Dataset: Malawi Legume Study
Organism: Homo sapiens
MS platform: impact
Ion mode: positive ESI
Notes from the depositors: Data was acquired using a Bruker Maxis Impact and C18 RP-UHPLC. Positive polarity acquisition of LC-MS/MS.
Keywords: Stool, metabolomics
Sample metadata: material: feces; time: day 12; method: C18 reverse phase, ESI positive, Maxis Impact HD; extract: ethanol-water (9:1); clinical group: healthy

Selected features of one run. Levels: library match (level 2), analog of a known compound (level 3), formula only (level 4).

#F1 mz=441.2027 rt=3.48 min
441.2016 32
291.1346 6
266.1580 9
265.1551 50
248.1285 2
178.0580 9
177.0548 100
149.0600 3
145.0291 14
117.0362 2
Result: Neutral formula C24H28N2O6 ([M+H]+); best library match Diferuloyl putrescine, SMILES COc1cc(C=CC(=O)NCCCCNC(=O)C=Cc2ccc(O)c(OC)c2)ccc1O.
Peak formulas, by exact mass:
  441.2016 precursor
  291.1346 C15H19N2O4+ from *C(=O)NCCCCNC(=O)C=Cc1ccc(O)c(OC)c1
  265.1551 C14H21N2O3+ from *NCCCCNC(=O)C=Cc1ccc(O)c(OC)c1
  248.1285 C14H18NO3+ from *CCCCNC(=O)C=Cc1ccc(O)c(OC)c1
  177.0548 C10H9O3+ feruloyl acylium
  149.0600 C9H9O2+ from *C=Cc1ccc(O)c(OC)c1
  145.0291 C9H5O2+

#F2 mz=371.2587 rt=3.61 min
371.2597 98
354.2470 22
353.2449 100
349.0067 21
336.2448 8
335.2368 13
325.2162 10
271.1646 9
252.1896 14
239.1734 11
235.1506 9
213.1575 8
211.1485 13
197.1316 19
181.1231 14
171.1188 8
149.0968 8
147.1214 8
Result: Composition C24H35O3+; not identified further.
Peak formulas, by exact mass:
  371.2597 precursor
  353.2449 C24H33O2+ (H2O lost)
  335.2368 C24H31O+ (2 H2O lost)
  325.2162 C22H29O2+ (C2H6O lost)
  211.1485 C16H19+ (C8H16O3 lost)
  197.1316 C15H17+ (C9H18O3 lost)
  181.1231 C11H17O2+ (C13H18O lost)
  149.0968 C10H13O+

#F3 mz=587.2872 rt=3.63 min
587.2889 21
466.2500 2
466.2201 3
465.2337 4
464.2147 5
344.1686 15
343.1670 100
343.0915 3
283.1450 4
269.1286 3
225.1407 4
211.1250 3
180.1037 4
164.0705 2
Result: C33H39N4O6+; most likely C33H38N4O6 as [M+H]+. No structure assigned. Class: Tetrapyrroles and derivatives.
Peak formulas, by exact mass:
  587.2889 precursor
  464.2147 C26H30N3O5+ (C7H9NO lost)
  283.1450 C17H19N2O2+
Candidates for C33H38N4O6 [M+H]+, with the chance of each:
  13% C=CC1=C(C)C(Cc2[nH]c(C=C3N=C(CC4NC(=O)C(C)=C4C=C)C(C)=C3CCC(=O)O)c(CCC(=O)O)c2C)NC1=O (in silico)
  87% not listed

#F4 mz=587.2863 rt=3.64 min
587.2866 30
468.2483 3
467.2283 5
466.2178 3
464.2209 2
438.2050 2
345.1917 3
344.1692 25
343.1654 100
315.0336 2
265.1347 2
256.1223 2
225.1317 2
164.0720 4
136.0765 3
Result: C33H39N4O6+; most likely C33H38N4O6 as [M+H]+. No structure assigned.
Peak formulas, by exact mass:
  587.2866 precursor
  467.2283 C25H31N4O5+ (C8H8O lost)
  343.1654 C19H23N2O4+
Candidates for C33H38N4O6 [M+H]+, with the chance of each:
  13% C=CC1=C(C)C(Cc2[nH]c(C=C3N=C(CC4NC(=O)C(C)=C4C=C)C(C)=C3CCC(=O)O)c(CCC(=O)O)c2C)NC1=O (in silico)
  87% not listed

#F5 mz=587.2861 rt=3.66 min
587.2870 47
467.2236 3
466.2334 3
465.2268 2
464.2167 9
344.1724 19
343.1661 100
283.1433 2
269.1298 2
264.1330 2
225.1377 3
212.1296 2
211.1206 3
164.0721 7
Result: C33H39N4O6+; most likely C33H38N4O6 as [M+H]+. No structure assigned.
Peak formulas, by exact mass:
  587.2870 precursor
  464.2167 C26H30N3O5+ (C7H9NO lost)
  343.1661 C19H23N2O4+
Candidates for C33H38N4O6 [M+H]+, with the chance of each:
  13% C=CC1=C(C)C(Cc2[nH]c(C=C3N=C(CC4NC(=O)C(C)=C4C=C)C(C)=C3CCC(=O)O)c(CCC(=O)O)c2C)NC1=O (in silico)
  87% not listed

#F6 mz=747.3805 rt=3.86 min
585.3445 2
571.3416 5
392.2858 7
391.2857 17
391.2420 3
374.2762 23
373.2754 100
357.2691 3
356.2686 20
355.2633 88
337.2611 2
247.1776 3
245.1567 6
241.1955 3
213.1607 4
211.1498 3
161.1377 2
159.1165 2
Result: C36H59O16+; most likely C36H58O16 as [M+H]+. No structure assigned. Class: Steroids and steroid derivatives.
Peak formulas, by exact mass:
  391.2857 C24H39O4+
  373.2754 C24H37O3+
  355.2633 C24H35O2+
Candidates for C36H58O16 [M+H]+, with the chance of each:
  9% CC(CCC(=O)O)C1CCC2C3C(O)CC4CC(OC5OC(C(=O)O)C(OC6OC(CO)C(O)C(O)C6O)C(O)C5O)CCC4(C)C3CC(O)C12C (in silico)
  7% CC(CCC(=O)O)C1CCC2C3C(O)CC4CC(OC5OC(C(=O)O)C(O)C(OC6OC(CO)C(O)C(O)C6O)C5O)CCC4(C)C3CC(O)C12C (in silico)
  84% not listed

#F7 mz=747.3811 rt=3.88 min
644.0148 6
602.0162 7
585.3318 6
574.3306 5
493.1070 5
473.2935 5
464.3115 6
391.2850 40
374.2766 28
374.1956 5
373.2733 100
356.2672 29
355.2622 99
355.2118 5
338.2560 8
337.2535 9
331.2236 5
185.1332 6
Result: C36H59O16+; most likely C36H58O16 as [M+H]+. No structure assigned.
Peak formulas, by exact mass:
  473.2935 C21H45O11+
  391.2850 C24H39O4+
  373.2733 C24H37O3+
  355.2622 C24H35O2+
  355.2118 C19H31O6+
  337.2535 C24H33O+
  185.1332 C14H17+
Candidates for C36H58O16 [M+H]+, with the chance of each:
  9% CC(CCC(=O)O)C1CCC2C3C(O)CC4CC(OC5OC(C(=O)O)C(OC6OC(CO)C(O)C(O)C6O)C(O)C5O)CCC4(C)C3CC(O)C12C (in silico)
  7% CC(CCC(=O)O)C1CCC2C3C(O)CC4CC(OC5OC(C(=O)O)C(O)C(OC6OC(CO)C(O)C(O)C6O)C5O)CCC4(C)C3CC(O)C12C (in silico)
  84% not listed

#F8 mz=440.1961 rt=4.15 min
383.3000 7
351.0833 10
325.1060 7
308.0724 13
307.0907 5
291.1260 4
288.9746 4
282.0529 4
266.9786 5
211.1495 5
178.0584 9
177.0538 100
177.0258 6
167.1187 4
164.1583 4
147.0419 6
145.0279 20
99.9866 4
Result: No confident match or formula.

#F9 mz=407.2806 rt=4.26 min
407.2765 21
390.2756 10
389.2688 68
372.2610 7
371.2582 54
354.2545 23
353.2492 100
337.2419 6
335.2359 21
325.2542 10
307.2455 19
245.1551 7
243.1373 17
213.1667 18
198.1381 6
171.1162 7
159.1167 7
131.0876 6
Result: [M+H]+ of C24H38O5. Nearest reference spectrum 3-alpha-7-beta-12-keto, CC(CCC(=O)O)C1CCC2C3C(O)CC4CC(O)CCC4(C)C3CC(=O)C12C; the fit is partial, so an isomer is as likely. Alternative with the same formula: 7-Ketodeoxycholic acid (CC(CCC(=O)O)C1CCC2C3C(=O)CC4CC(O)CCC4(C)C3CC(O)C12C). Belongs to Steroids and steroid derivatives.
Peak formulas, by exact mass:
  407.2765 precursor
  389.2688 C24H37O4+ (H2O lost)
  371.2582 C24H35O3+ (2 H2O lost)
  353.2492 C24H33O2+ (3 H2O lost)
  335.2359 C24H31O+ (H8O4 lost)
  325.2542 C23H33O+ (CH6O4 lost)
  307.2455 C16H35O5+ (C8H4 lost)
  245.1551 C16H21O2+ (C8H18O3 lost)
  171.1162 C13H15+
  159.1167 C12H15+

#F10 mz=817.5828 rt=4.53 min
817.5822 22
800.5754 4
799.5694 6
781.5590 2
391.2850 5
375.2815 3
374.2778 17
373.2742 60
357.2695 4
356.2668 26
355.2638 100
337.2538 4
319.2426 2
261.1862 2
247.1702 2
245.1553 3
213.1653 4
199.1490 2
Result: Composition C48H81O10+; not identified further.
Peak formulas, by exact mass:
  817.5822 precursor
  799.5694 C48H79O9+ (H2O lost)
  391.2850 C24H39O4+
  373.2742 C24H37O3+
  355.2638 C24H35O2+
  337.2538 C24H33O+
  213.1653 C16H21+

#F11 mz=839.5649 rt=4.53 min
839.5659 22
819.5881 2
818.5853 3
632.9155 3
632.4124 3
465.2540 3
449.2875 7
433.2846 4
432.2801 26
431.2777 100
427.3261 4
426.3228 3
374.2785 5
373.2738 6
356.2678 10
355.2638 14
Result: Composition C48H80NaO10+; not identified further. Class: Steroids and steroid derivatives.
Peak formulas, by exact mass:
  839.5659 precursor
  356.2678 C22H37NaO2+•
  355.2638 C24H35O2+

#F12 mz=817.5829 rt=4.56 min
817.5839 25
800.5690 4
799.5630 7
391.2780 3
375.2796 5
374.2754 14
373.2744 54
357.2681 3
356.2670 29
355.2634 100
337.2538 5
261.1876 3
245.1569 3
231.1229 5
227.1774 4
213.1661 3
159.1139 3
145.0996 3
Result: Composition C48H81O10+; not identified further. Class: Steroids and steroid derivatives.
Peak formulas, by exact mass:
  817.5839 precursor
  373.2744 C24H37O3+
  355.2634 C24H35O2+
  337.2538 C24H33O+
  231.1229 C11H19O5+

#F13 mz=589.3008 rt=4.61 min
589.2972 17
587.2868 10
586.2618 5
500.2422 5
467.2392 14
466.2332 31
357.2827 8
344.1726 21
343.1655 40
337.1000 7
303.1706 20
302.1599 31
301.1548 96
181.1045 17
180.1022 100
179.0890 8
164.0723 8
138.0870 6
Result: C33H41N4O6+; most likely C33H40N4O6 as [M+H]+. No structure assigned. Class: Tetrapyrroles and derivatives.
Peak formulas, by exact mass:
  589.2972 precursor
  500.2422 C31H34NO5+ (C2H7N3O lost)
  466.2332 C26H32N3O5+ (C7H9NO lost)
  344.1726 C19H24N2O4+•
  343.1655 C19H23N2O4+
  303.1706 C17H23N2O3+
  301.1548 C17H21N2O3+
  180.1022 C10H14NO2+
  138.0870 C3H12N3O3+
Candidates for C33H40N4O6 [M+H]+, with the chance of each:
  40% C=CC1=C(C)C(Cc2[nH]c(Cc3[nH]c(CC4NC(=O)C(C)=C4C=C)c(C)c3CCC(=O)O)c(CCC(=O)O)c2C)NC1=O
  3% C=CC1=C(C)C(Cc2[nH]c(Cc3[nH]c(CC4NC(=O)C(C=C)=C4C)c(C)c3CCC(=O)O)c(CCC(=O)O)c2C)NC1=O (in silico)
  57% not listed

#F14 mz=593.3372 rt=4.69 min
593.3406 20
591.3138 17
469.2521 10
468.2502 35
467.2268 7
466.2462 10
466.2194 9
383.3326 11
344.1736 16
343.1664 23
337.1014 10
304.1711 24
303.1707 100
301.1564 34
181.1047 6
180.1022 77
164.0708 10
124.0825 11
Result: C33H45N4O6+; most likely C33H44N4O6 as [M+H]+. No structure assigned.
Peak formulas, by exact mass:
  467.2268 C25H31N4O5+ (C8H14O lost)
  466.2194 C27H32NO6+ (C6H13N3 lost)
  343.1664 C19H23N2O4+
  303.1707 C17H23N2O3+
  180.1022 C10H14NO2+
  164.0708 C9H10NO2+
Candidates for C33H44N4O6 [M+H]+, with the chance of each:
  47% Urobilinogen, CCC1=C(C)C(Cc2[nH]c(Cc3[nH]c(CC4NC(=O)C(C)=C4CC)c(C)c3CCC(=O)O)c(CCC(=O)O)c2C)NC1=O
  14% CCC1=C(C)C(Cc2[nH]c(Cc3[nH]c(CC4NC(=O)C(CC)=C4C)c(C)c3CCC(=O)O)c(CCC(=O)O)c2C)NC1=O
  39% not listed

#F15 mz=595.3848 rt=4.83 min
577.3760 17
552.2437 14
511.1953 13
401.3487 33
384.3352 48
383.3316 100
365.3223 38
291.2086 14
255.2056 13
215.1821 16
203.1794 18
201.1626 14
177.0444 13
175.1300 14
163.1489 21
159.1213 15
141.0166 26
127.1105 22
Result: Composition C33H55O9+; not identified further. Class: Steroids and steroid derivatives.
Peak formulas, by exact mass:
  577.3760 C33H53O8+ (H2O lost)
  383.3316 C27H43O+
  365.3223 C27H41+
  291.2086 C22H27+
  203.1794 C15H23+
  201.1626 C15H21+
  163.1489 C12H19+
  127.1105 C8H15O+

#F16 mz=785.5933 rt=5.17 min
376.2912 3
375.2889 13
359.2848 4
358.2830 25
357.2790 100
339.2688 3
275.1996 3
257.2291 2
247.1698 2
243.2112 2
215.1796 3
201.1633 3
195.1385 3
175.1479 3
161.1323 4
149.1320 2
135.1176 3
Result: Composition C48H81O8+; not identified further.
Peak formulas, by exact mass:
  375.2889 C24H39O3+
  357.2790 C24H37O2+

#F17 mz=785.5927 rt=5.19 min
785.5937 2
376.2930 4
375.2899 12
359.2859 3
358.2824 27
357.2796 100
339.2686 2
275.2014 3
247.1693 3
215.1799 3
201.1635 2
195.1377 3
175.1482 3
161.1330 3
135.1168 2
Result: Composition C48H81O8+; not identified further. Class: Steroids and steroid derivatives.
Peak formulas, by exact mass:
  785.5937 precursor
  375.2899 C24H39O3+
  357.2796 C24H37O2+

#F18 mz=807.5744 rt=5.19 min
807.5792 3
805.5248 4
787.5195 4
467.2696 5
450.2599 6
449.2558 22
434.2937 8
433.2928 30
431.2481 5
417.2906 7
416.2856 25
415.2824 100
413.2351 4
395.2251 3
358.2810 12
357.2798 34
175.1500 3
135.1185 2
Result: Composition C48H80NaO8+; not identified further. Class: Steroids and steroid derivatives.
Peak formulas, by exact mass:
  807.5792 precursor
  449.2558 C25H37O7+
  413.2351 C25H33O5+
  357.2798 C24H37O2+

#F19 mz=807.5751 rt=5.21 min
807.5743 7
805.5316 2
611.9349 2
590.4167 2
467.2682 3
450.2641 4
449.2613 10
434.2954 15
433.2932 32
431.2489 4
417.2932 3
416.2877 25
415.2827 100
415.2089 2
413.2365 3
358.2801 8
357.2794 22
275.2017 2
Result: Composition C48H80NaO8+; not identified further. Class: Steroids and steroid derivatives.
Peak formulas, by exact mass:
  807.5743 precursor
  357.2794 C24H37O2+

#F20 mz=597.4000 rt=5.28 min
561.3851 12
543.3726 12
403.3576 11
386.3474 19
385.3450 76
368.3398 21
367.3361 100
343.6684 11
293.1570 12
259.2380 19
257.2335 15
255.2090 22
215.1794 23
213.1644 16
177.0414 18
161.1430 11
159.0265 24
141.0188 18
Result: Composition C33H57O9+; not identified further. Class: Steroids and steroid derivatives.
Peak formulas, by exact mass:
  403.3576 C27H47O2+ (C6H10O7 lost)
  385.3450 C27H45O+
  367.3361 C27H43+
  255.2090 C19H27+
  215.1794 C16H23+
  213.1644 C16H21+
  141.0188 C6H5O4+

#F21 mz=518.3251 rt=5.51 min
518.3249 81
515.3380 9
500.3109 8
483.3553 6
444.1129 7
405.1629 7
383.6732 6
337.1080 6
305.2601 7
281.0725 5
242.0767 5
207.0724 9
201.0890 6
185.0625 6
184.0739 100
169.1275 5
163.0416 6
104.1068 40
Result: Fragments are those of a lysophosphatidylcholine. Mass fits LPC 18:3, C26H48NO7P, as [M+H]+.
Peak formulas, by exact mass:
  518.3249 precursor
  500.3109 C26H47NO6P+ (H2O lost)
  201.0890 C6H18O5P+
  184.0739 C5H15NO4P+
  104.1068 C5H14NO+

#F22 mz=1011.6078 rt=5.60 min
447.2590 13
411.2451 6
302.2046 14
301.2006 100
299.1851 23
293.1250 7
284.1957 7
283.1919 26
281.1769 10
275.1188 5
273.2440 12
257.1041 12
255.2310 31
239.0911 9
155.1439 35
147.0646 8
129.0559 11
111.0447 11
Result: Composition C50H91O20+; not identified further. Class: Organooxygen compounds.
Peak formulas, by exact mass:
  447.2590 C22H39O9+
  301.2006 C16H29O5+
  299.1851 C16H27O5+
  293.1250 C12H21O8+
  283.1919 C16H27O4+
  281.1769 C16H25O4+
  273.2440 C16H33O3+
  255.2310 C16H31O2+
  239.0911 C12H15O5+
  155.1439 C10H19O+
  147.0646 C6H11O4+
  111.0447 C6H7O2+

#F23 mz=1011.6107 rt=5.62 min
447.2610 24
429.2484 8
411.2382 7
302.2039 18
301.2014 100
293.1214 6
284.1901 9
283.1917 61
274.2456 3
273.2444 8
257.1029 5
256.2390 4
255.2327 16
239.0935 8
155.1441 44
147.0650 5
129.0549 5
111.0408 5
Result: Composition C50H91O20+; not identified further. Class: Organooxygen compounds.
Peak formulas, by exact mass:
  447.2610 C22H39O9+
  429.2484 C22H37O8+
  411.2382 C22H35O7+
  301.2014 C16H29O5+
  293.1214 C12H21O8+
  283.1917 C16H27O4+
  273.2444 C16H33O3+
  257.1029 C12H17O6+
  255.2327 C16H31O2+
  155.1441 C10H19O+
  147.0650 C6H11O4+
  129.0549 C6H9O3+

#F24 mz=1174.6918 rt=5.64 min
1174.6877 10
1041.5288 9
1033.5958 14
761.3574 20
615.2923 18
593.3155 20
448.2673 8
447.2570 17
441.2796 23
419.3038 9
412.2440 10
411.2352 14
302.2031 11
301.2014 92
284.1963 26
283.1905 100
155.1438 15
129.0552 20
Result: Unassigned.

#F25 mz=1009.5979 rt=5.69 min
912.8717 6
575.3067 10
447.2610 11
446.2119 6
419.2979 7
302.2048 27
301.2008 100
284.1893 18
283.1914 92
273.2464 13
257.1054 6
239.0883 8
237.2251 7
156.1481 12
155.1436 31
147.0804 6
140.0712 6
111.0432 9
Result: No confident match or formula.

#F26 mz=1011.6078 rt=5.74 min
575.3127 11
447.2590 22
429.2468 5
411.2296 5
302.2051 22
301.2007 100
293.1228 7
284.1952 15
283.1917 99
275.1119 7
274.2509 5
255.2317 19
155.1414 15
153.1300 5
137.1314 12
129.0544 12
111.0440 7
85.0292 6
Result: C50H91O20+; most likely C50H90O20 as [M+H]+. No structure assigned. Class: Organooxygen compounds.
Peak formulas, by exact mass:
  447.2590 C22H39O9+
  429.2468 C22H37O8+
  411.2296 C29H31O2+
  301.2007 C16H29O5+
  293.1228 C12H21O8+
  283.1917 C16H27O4+
  275.1119 C12H19O7+
  255.2317 C16H31O2+
  137.1314 C10H17+
  129.0544 C6H9O3+
  111.0440 C6H7O2+
  85.0292 C4H5O2+

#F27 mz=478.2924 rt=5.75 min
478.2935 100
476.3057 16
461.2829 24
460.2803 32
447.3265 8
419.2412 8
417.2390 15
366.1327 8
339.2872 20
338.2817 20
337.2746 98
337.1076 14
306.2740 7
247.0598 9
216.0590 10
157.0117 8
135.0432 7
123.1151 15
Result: LPE 18:2, C23H44NO7P, [M+H]+; lysophosphatidylethanolamine by its class-specific fragments. The chain is known only by its carbons and double bonds.
Peak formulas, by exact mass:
  478.2935 precursor
  460.2803 C23H43NO6P+ (H2O lost)
  417.2390 C21H38O6P+ (C2H7NO lost)
  339.2872 C21H39O3+ (C2H6NO4P lost)
  338.2817 C17H41NO3P+ (C6H4O4 lost)
  337.2746 C21H37O3+ (C2H8NO4P lost)
  135.0432 C8H7O2+

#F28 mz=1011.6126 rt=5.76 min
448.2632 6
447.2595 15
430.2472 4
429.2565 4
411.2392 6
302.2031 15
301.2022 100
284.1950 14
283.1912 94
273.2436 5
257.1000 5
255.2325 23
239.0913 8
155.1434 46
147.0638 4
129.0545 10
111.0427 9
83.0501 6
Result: C50H91O20+; most likely C50H90O20 as [M+H]+. No structure assigned. Class: Organooxygen compounds.
Peak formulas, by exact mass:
  447.2595 C22H39O9+
  411.2392 C22H35O7+
  301.2022 C16H29O5+
  283.1912 C16H27O4+
  273.2436 C16H33O3+
  257.1000 C12H17O6+
  255.2325 C16H31O2+
  239.0913 C12H15O5+
  155.1434 C10H19O+
  129.0545 C6H9O3+
  83.0501 C5H7O+

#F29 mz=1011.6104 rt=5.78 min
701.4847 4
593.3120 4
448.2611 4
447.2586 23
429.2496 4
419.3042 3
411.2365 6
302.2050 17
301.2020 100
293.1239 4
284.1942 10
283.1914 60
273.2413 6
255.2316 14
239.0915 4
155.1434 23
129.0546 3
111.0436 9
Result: C50H91O20+; most likely C50H90O20 as [M+H]+. No structure assigned. Class: Organooxygen compounds.
Peak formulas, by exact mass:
  447.2586 C22H39O9+
  411.2365 C22H35O7+
  301.2020 C16H29O5+
  283.1914 C16H27O4+
  273.2413 C16H33O3+
  255.2316 C16H31O2+
  155.1434 C10H19O+
  111.0436 C6H7O2+
